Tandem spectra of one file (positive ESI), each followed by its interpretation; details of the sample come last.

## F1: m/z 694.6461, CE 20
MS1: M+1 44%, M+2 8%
109.1031 ... 29
121.1029 ... 19
135.1165 ... 51 C10H15+
136.1225 ... 23
140.1420 ... 43
147.1138 ... 36
147.1223 ... 73
149.1321 ... 36
151.1490 ... 52 C11H19+
161.1324 ... 174 C12H17+
165.1624 ... 22
175.1457 ... 28
179.1839 ... 19
189.1638 ... 28
201.1602 ... 56
217.2044 ... 26
217.7639 ... 23
243.2193 ... 29
257.2323 ... 37
285.2693 ... 25
299.2661 ... 40
301.2917 ... 21
315.3032 ... 22
327.7974 ... 26
397.3445 ... 37
397.3821 ... 999 C29H49+
398.3850 ... 360
399.3842 ... 20
-> SE 29:1/18:2, CCCCCC=CCC=CCCCCCCCC(=O)OC1CCC2(C)C(=CCC3C2CCC2(C)C(C(C)CCC(CC)C(C)C)CCC32)C1 or a close isomer (C47H80O2, [M+NH4]+). Class: Steroids and steroid derivatives. It comes off at 9.7 min.
Possible structures for C47H80O2 [M+NH4]+ (probability): SE 29:1/18:2, CCCCCC=CCC=CCCCCCCCC(=O)OC1CCC2(C)C(=CCC3C2CCC2(C)C(C(C)CCC(CC)C(C)C)CCC32)C1 50% | not listed 50%

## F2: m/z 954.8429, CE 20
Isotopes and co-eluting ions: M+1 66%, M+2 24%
107.0846 ... 33
109.1030 ... 55 C8H13+
121.1020 ... 66 C9H13+
123.1184 ... 40
135.1181 ... 47 C10H15+
149.1328 ... 34
161.1339 ... 42 C12H17+
163.1506 ... 33
243.2116 ... 40
261.2208 ... 215 C18H29O+
263.2358 ... 47 C18H31O+
317.2469 ... 67 C21H33O2+
337.2688 ... 55
397.3654 ... 67
597.4854 ... 994 C39H65O4+
598.4897 ... 467
599.4878 ... 72
599.5107 ... 39
657.5784 ... 777
658.5811 ... 358
659.5939 ... 999
660.5989 ... 451
661.6027 ... 125
919.8035 ... 47
937.8168 ... 292
938.8201 ... 202 C60H108NO6+ (loss of CH4)
939.8270 ... 76
954.8423 ... 634 C61H112NO6+ (precursor)
-> Precursor ion composition C61H112NO6+; no structure assigned. It comes off at 9.7 min.

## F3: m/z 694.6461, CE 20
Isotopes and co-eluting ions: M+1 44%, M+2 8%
105.0745 ... 25
109.0978 ... 19
121.1049 ... 46
123.1158 ... 24
124.1195 ... 19
133.1027 ... 31
135.1163 ... 44 C10H15+
147.1179 ... 98 C11H15+
149.1348 ... 39
159.1161 ... 19
161.1317 ... 128
175.1465 ... 34
189.1622 ... 92
189.1727 ... 26
203.1758 ... 32
203.1916 ... 22
215.1814 ... 29
216.1676 ... 41
229.1950 ... 26
243.2111 ... 23
257.2294 ... 45 C19H29+
261.2600 ... 28
285.2595 ... 34
397.3423 ... 66
397.3814 ... 999 C29H49+
398.3537 ... 21
398.3816 ... 239 C28H48N+
399.3939 ... 84
-> The ion is C47H84NO2+. Class: Steroids and steroid derivatives. It comes off at 9.7 min.

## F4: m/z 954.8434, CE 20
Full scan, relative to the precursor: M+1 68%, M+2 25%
109.1025 ... 53 C8H13+
121.1032 ... 58 C9H13+
123.1179 ... 35
135.1185 ... 47 C10H15+
147.1187 ... 25
149.1353 ... 49
243.2124 ... 46 C18H27+
245.2259 ... 27
261.2205 ... 194 C18H29O+
263.2357 ... 54
317.2483 ... 63 C21H33O2+
335.2544 ... 26
337.2716 ... 31
397.3650 ... 57
597.4849 ... 999
598.4893 ... 484
599.4919 ... 74
657.5803 ... 705 C43H77O4+
658.5844 ... 369 C42H76NO4+
659.5930 ... 893
660.5981 ... 478 C42H78NO4+
661.6005 ... 102
919.8057 ... 35
920.8090 ... 24
937.8170 ... 254
938.8184 ... 199 C60H108NO6+ (loss of CH4)
939.8192 ... 82
954.8421 ... 678 C61H112NO6+ (precursor)
-> The ion is best explained as C61H112NO6+. It comes off at 9.6 min.

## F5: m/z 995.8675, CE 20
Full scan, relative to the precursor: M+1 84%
116.1087 ... 999 C6H14NO+
132.1044 ... 796
133.9887 ... 629
134.1179 ... 463 C6H16NO2+
137.0347 ... 370 C6H5N2O2+
221.0785 ... 333 C7H13N2O6+
259.2048 ... 370
523.4719 ... 444
597.4587 ... 870 C38H61O5+
667.4861 ... 333
937.7961 ... 518 C59H105N2O6+ (loss of C4H10)
995.8686 ... 481 C63H115N2O6+ (precursor)
-> The ion is C63H115N2O6+. Another ion of the same compound would help confirm this. It comes off at 9.6 min.

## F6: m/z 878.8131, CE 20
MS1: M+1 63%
109.1033 ... 30
111.1191 ... 23
121.1018 ... 14
123.1161 ... 27
135.1181 ... 33
137.1365 ... 11
165.1648 ... 12
239.2410 ... 41
265.2518 ... 56 C18H33O+
266.2567 ... 12
267.2650 ... 19
313.2780 ... 12
341.3023 ... 17
577.4390 ... 29
577.5175 ... 999 C37H69O4+
578.5190 ... 381
579.5320 ... 716
579.6718 ... 17
580.5342 ... 288
581.5441 ... 42
605.5484 ... 953 C39H73O4+
606.4857 ... 14
606.5542 ... 464
607.5571 ... 76
878.8141 ... 245 C55H108NO6+ (precursor)
-> The ion is C55H108NO6+. Class: Glycerolipids. It comes off at 9.6 min.

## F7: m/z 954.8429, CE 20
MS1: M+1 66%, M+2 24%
109.1030 ... 47 C8H13+
121.1020 ... 42 C9H13+
123.1177 ... 38
135.1191 ... 35
149.1341 ... 47 C11H17+
175.1451 ... 34
243.2117 ... 55 C18H27+
261.2217 ... 199 C18H29O+
262.2254 ... 40
263.2387 ... 78 C18H31O+
317.2467 ... 77 C21H33O2+
337.2683 ... 37
397.3631 ... 80
398.3658 ... 32
597.4865 ... 999 C39H65O4+
598.4893 ... 451
599.4921 ... 89
657.5773 ... 720
658.5813 ... 398 C42H76NO4+
659.5922 ... 955
660.5965 ... 464
661.6031 ... 104
919.8269 ... 36
920.8109 ... 31
937.8190 ... 286 C61H109O6+ (loss of NH3)
938.8196 ... 199 C60H108NO6+ (loss of CH4)
939.8215 ... 72
954.8418 ... 699 C61H112NO6+ (precursor)
-> Precursor ion composition C61H112NO6+; no structure assigned. It comes off at 9.7 min.

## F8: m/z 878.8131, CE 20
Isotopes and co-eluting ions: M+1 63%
109.1016 ... 34
121.1018 ... 22
123.1166 ... 32
135.1194 ... 27
137.1358 ... 27
239.2371 ... 53 C16H31O+
240.2355 ... 14
265.2521 ... 65 C18H33O+
266.2473 ... 10
267.2703 ... 26
313.2707 ... 19
577.4356 ... 14
577.5174 ... 979 C37H69O4+
577.6089 ... 13
578.5211 ... 447
579.5309 ... 759
580.5362 ... 322
581.5408 ... 39
581.5612 ... 15
605.5495 ... 999 C39H73O4+
606.5518 ... 480
607.5499 ... 80
878.8121 ... 254 C55H108NO6+ (precursor)
-> The ion is C55H108NO6+. Class: Glycerolipids. It comes off at 9.6 min.

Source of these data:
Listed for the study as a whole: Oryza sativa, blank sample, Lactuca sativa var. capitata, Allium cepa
MS platform: Waters Xevo G2 Q-Tof
This injection: biomaterial provider: National BioResource Project; strain: B01167; organism: Glycine soja
Project: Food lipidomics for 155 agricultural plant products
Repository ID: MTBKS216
